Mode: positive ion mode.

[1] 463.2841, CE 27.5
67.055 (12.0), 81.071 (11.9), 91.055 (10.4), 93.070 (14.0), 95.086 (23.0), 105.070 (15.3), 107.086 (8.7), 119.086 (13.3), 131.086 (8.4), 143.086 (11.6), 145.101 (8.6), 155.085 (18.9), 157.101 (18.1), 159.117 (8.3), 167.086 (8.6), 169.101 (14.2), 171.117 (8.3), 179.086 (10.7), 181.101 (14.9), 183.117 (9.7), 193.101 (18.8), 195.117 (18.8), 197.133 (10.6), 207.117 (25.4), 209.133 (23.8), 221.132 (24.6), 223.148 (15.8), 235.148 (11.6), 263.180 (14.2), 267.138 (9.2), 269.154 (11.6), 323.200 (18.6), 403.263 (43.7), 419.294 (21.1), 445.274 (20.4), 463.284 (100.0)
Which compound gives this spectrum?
Fragment formulas: 403.263 C28H35O2+, 221.132 C17H17+, 207.117 C16H15+. The ion is C30H39O4+. (p = 1.00).

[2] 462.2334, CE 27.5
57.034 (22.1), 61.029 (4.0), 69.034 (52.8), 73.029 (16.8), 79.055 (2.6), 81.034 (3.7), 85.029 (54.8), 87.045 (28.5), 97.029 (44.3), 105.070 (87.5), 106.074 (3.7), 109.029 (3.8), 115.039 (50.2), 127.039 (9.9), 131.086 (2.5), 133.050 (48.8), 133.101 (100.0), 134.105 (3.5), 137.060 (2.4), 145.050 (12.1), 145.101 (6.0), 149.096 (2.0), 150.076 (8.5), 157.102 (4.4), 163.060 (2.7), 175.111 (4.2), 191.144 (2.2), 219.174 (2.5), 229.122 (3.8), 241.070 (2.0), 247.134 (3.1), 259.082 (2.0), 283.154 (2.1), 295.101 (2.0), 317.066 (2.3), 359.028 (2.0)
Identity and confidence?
Fragment formulas: 133.101 C10H13+, 105.070 C8H9+, 85.029 C4H5O2+, 69.034 C4H5O+. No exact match. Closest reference: 2-(4-Methoxyphenyl)ethyl 6-O-alpha-L-arabinopyranosyl-beta-D-glucopyranoside, COc1ccc(CCOC2OC(COC3OCC(O)C(O)C3O)C(O)C(O)C2O)cc1 ([M+NH4]+ 464.2126), shifted by -1.9793 (+CH2 -O). Formula C21H32O10, [M+NH4]+. The scaffold is a hypothesis.

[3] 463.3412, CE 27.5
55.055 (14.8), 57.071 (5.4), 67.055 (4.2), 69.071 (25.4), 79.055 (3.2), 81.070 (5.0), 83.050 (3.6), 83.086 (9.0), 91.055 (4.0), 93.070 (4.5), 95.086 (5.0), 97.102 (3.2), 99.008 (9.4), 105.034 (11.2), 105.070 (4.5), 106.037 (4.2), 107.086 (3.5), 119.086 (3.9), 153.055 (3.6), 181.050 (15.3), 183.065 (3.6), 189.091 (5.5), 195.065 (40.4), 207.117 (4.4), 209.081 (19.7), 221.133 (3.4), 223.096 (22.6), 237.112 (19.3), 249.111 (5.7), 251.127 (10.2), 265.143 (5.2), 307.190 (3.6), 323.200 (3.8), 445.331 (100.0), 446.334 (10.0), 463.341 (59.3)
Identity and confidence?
Peaks explained: 445.331 C28H45O4+, 237.112 C13H17O4+, 223.096 C12H15O4+, 209.081 C11H13O4+, 195.065 C10H11O4+, 69.071 C5H9+. The ion is C28H47O5+. (p = 0.99).

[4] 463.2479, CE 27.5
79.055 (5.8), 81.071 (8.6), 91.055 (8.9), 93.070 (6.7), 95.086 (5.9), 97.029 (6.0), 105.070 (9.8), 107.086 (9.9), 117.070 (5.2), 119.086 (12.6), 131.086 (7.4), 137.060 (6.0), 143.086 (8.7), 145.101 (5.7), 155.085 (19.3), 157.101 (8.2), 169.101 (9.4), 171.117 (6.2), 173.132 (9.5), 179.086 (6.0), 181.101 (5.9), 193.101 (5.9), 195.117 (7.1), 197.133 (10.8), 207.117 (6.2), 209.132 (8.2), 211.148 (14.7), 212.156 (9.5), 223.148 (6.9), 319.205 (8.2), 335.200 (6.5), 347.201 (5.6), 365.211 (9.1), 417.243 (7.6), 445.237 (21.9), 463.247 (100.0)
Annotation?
Assigned ions: 445.237 C29H33O4+, 211.148 C16H19+, 155.085 C12H11+. Ion formula probably C29H35O5+. (p = 0.87).

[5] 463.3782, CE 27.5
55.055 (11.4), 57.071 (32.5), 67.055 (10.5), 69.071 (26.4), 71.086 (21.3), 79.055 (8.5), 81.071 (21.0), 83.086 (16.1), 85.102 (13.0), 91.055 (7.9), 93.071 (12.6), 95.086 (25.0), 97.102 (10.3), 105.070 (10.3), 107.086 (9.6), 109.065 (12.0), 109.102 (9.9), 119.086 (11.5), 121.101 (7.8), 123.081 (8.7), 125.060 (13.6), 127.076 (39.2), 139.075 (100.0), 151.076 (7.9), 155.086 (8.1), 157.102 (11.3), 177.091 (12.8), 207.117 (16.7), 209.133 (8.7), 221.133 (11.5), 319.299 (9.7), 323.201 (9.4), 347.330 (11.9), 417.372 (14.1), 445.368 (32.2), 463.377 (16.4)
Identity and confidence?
Assigned ions: 139.075 C8H11O2+, 127.076 C7H11O2+. The ion is C29H51O4+. (p = 0.98).
Possible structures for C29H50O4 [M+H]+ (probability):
  CC1=C(C)C(=O)C2(CCC(C)(O)CCCC(C)CCCC(C)CCCC(C)C)OC2(C)C1=O 13%
  Alpha-Tocospiro A, CC(=O)C1(O)C(C)=C(C)C(=O)C12CCC(C)(CCCC(C)CCCC(C)CCCC(C)C)O2 13%
  CC1=C(CCC(C)(O)CCCC(C)CCCC(C)CCCC(C)C)C(=O)C2(C)OC2(C)C1=O 10%
  CC1=C2CCC(C)(CCCC(C)CCCC(C)CCCC(C)C)OC23OC3(C)C(C)(O)C1=O 8%
  CC1=C(C)C(=O)C2(C)OC(C)(CCCC(C)CCCC(C)CCCC(C)C)CCC2(O)C1=O 7%
  something else 49%

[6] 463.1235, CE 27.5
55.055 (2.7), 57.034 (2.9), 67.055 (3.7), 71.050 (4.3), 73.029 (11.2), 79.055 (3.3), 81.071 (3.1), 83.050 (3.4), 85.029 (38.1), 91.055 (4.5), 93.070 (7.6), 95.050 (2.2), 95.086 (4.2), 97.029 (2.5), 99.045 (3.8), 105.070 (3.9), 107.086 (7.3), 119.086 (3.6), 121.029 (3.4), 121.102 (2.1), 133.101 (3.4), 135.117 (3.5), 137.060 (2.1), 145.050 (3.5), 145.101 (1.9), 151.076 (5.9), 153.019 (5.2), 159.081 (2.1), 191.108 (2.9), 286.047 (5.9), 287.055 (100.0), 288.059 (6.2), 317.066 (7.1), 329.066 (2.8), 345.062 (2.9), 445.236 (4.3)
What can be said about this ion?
Peaks explained: 287.055 C15H11O6+, 93.070 C7H9+, 85.029 C4H5O2+, 73.029 C3H5O2+. The ion is C22H23O11+. (p = 1.00).

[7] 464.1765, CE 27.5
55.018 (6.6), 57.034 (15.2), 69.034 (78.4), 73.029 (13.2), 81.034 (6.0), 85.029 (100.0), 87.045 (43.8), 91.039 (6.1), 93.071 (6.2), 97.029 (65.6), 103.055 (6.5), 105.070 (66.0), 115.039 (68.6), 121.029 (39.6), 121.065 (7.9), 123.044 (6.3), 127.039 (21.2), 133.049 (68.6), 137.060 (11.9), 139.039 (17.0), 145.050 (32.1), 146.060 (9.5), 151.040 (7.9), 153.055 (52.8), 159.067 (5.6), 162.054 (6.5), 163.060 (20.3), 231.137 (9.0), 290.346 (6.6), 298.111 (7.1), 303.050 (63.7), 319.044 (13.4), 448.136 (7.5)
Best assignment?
Fragments: 133.049 C5H9O4+, 115.039 C5H7O3+, 85.029 C4H5O2+, 69.034 C4H5O+. C19H30NO12+; most likely C19H26O12 as [M+NH4]+. No structure assigned. (p = 0.95).
Possible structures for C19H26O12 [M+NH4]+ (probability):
  COC(=O)c1ccccc1OC1OC(COC2OCC(O)(CO)C2O)C(O)C(O)C1O 42%
  COC(=O)c1ccc(OC2OC(CO)C(O)C(O)C2OC2OCC(O)(CO)C2O)cc1 6%
  something else 52%

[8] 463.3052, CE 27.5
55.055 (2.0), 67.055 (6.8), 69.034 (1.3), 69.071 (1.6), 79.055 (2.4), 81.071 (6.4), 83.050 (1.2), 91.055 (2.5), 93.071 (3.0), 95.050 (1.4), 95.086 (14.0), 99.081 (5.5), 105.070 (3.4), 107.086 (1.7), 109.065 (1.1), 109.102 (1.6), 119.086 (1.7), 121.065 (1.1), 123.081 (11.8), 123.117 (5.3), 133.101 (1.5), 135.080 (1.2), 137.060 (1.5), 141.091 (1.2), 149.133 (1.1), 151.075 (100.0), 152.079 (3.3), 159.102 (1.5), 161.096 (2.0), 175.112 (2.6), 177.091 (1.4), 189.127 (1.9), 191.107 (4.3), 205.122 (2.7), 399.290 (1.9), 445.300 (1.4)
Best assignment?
Fragments: 151.075 C9H11O2+, 95.086 C7H11+. The ion is C27H43O6+. (p = 0.99).

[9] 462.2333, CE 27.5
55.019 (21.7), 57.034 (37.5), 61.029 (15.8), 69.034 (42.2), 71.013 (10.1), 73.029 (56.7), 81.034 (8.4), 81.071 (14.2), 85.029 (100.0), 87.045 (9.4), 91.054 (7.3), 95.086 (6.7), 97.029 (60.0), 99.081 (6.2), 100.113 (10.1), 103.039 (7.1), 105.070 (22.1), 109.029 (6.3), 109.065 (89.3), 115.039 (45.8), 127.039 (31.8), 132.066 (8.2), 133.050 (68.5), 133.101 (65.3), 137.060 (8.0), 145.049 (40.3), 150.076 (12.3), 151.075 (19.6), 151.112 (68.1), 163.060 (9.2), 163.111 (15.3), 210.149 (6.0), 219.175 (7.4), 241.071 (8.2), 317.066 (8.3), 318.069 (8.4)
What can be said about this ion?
C21H36NO10+; most likely C21H32O10 as [M+NH4]+. No structure assigned. (p = 0.96).
Possible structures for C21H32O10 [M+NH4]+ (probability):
  Cc1ccc(C(C)C)cc1OC1OC(COC2OCC(O)C(O)C2O)C(O)C(O)C1O (in silico) 5%
  Cc1ccc(C(C)C)c(OC2OC(COC3OCC(O)C(O)C3O)C(O)C(O)C2O)c1 (in silico) 5%
  something else 90%

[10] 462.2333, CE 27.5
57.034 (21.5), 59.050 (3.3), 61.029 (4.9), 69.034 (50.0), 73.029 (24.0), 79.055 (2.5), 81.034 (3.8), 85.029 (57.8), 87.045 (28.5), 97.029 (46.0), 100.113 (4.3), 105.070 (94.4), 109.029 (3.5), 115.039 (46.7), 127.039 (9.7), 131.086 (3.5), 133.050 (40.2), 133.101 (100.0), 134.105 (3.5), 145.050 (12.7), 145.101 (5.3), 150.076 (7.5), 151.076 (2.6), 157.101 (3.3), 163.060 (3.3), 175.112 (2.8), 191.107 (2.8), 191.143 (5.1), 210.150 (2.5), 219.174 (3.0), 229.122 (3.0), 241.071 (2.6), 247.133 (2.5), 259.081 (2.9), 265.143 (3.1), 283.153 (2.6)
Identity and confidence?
Assigned ions: 133.101 C10H13+, 105.070 C8H9+. C21H36NO10+; most likely C21H32O10 as [M+NH4]+. No structure assigned. (p = 0.97).
Possible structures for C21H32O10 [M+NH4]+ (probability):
  CC(C)c1ccc(COC2OC(COC3OCC(O)(CO)C3O)C(O)C(O)C2O)cc1 (in silico) 15%
  CC(C)c1ccc(COC2OC(COC3OCC(O)C(O)C3O)C(O)C(O)C2O)cc1 11%
  something else 74%

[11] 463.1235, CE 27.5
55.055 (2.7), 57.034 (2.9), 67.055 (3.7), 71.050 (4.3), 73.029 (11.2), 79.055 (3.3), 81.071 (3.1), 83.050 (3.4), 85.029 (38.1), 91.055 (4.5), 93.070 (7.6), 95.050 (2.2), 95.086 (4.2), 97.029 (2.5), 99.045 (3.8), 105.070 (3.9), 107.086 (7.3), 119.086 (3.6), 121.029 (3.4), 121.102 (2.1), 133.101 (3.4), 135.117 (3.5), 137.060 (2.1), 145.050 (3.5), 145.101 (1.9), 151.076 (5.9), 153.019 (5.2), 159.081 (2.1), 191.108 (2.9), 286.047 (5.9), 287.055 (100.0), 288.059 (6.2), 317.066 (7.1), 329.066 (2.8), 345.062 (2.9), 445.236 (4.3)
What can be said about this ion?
Assigned ions: 287.055 C15H11O6+, 85.029 C4H5O2+, 73.029 C3H5O2+. The ion is C22H23O11+. (p = 1.00).

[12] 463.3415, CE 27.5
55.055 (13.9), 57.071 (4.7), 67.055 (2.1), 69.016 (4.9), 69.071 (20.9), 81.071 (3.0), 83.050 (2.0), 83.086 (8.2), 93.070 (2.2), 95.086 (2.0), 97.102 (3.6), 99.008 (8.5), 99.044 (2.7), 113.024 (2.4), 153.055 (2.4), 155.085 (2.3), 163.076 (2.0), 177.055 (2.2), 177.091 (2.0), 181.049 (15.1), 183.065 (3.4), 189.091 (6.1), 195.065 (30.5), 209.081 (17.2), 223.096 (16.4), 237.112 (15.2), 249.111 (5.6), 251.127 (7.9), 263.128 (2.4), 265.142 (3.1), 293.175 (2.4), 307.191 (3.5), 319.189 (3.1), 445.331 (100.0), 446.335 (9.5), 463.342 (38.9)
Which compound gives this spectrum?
Peaks explained: 445.331 C28H45O4+, 195.065 C10H11O4+. The ion is C28H47O5+. (p = 0.99).

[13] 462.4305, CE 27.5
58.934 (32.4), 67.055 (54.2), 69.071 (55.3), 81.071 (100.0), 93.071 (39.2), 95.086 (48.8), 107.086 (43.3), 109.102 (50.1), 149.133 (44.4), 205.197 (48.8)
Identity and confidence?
Main product ions: 81.071 C6H9+, 69.071 C5H9+, 67.055 C5H7+. C30H56NO2+; most likely C30H52O2 as [M+NH4]+. No structure assigned. (p = 0.96).
Possible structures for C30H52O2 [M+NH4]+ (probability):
  CC(C)=CCCC(C)=CCCC(C)=CCOC1(C)CCCC2(C)CCC(C(C)(C)O)CC21 (in silico) 12%
  CC(C)=CCCC(C)=CCCC(C)=CCOC1(C)CCC2C(C)(C)CCCC2(C)C1CO 5%
  something else 83%

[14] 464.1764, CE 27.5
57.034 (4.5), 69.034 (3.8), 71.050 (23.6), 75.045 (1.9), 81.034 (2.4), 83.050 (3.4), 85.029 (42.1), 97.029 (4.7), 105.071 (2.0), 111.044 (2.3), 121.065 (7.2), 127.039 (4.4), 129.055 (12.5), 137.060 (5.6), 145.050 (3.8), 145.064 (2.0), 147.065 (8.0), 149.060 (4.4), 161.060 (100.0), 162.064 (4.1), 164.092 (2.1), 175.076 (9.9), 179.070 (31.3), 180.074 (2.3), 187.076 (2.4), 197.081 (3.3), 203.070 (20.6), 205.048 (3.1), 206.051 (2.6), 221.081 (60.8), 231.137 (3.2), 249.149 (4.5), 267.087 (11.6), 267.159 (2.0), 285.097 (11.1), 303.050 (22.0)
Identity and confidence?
C19H30NO12+; most likely C19H26O12 as [M+NH4]+. No structure assigned. (p = 0.86).

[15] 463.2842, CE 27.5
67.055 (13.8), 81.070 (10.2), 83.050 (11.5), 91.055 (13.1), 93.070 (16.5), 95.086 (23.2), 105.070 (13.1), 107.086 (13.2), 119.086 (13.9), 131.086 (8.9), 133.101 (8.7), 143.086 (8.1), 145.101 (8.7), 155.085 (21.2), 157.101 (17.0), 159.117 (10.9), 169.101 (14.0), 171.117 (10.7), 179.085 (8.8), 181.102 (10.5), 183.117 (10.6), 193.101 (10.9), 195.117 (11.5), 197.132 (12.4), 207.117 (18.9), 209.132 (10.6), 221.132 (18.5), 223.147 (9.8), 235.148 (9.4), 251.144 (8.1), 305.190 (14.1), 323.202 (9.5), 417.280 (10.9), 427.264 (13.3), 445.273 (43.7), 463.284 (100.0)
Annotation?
Fragment formulas: 445.273 C30H37O3+, 155.085 C12H11+, 95.086 C7H11+. The ion is C30H39O4+. (p = 1.00).

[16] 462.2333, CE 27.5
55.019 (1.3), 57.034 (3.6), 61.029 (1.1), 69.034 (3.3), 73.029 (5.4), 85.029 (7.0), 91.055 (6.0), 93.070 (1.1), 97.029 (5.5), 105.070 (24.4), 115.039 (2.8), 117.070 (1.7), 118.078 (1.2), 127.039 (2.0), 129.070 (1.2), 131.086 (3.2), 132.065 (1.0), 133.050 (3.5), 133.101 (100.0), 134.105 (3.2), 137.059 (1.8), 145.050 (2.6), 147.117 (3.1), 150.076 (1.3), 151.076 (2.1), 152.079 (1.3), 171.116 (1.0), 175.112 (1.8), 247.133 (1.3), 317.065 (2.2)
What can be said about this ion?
Peaks explained: 133.101 C10H13+, 97.029 C5H5O2+, 91.055 C7H7+, 85.029 C4H5O2+. Level 3: related to the [M+NH4]+ ion of Rosarin, OCC1OC(OCC2OC(OCC=Cc3ccccc3)C(O)C(O)C2O)C(O)C1O, with +CH4 (+16.0313 Da). That gives C21H32O10 ([M+NH4]+). The formula is firmer than the structure.

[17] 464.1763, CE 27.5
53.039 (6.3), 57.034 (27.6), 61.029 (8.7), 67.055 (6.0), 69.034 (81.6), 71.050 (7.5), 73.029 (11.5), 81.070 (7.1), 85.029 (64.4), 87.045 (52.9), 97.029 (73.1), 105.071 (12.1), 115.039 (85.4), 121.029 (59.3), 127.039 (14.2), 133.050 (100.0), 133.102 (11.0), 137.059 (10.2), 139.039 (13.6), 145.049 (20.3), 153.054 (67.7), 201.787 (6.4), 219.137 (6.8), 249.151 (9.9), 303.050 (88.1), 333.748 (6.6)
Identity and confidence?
Peaks explained: 133.050 C5H9O4+, 115.039 C5H7O3+, 97.029 C5H5O2+, 69.034 C4H5O+. C19H26O12, [M+NH4]+: Gaultherin or an isomer (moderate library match). COC(=O)c1ccccc1OC1OC(COC2OCC(O)C(O)C2O)C(O)C(O)C1O.

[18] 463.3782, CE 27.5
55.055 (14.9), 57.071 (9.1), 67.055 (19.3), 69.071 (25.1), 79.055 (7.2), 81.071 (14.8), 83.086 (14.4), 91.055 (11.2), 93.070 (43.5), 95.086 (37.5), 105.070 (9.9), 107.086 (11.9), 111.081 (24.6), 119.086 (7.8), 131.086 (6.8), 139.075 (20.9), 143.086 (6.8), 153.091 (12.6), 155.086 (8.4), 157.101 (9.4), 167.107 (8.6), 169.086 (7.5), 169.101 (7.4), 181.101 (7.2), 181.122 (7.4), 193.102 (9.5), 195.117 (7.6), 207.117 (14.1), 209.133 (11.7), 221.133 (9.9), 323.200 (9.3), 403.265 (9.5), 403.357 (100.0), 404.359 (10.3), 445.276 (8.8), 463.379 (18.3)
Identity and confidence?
Main product ions: 403.357 C27H47O2+, 95.086 C7H11+, 93.070 C7H9+. The ion is C29H51O4+. (p = 1.00).

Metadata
Species named by the depositors: Schisandra chinensis
Mass spectrometer: Q Exactive
Study: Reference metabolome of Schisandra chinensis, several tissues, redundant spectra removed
